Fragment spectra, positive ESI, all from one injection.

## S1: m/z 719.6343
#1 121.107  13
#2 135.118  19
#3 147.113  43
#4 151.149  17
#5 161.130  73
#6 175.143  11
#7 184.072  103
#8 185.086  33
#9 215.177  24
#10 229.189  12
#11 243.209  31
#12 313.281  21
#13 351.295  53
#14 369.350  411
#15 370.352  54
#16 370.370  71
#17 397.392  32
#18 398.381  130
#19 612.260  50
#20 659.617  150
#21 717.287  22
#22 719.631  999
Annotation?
No annotation. Retention 653 s.

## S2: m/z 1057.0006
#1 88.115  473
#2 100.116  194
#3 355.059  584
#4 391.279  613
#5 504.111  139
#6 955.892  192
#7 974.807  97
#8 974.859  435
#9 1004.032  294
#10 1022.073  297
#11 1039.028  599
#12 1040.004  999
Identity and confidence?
Unassigned. Retention 682 s.

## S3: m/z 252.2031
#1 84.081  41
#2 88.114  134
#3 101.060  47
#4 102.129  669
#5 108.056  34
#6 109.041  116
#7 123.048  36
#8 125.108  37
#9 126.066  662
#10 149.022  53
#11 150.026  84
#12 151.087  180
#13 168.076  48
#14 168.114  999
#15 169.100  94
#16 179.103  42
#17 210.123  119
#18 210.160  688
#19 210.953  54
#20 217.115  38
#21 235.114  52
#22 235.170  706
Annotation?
Not annotated. Retention 801 s.

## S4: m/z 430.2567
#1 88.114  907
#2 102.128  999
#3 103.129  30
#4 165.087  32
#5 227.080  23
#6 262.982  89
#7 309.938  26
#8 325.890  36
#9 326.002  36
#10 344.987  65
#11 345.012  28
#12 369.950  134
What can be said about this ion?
Not annotated. Retention 851 s.

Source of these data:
Sample origin: Homo sapiens
Material: plasma
Treatment: peak exercise
Clinical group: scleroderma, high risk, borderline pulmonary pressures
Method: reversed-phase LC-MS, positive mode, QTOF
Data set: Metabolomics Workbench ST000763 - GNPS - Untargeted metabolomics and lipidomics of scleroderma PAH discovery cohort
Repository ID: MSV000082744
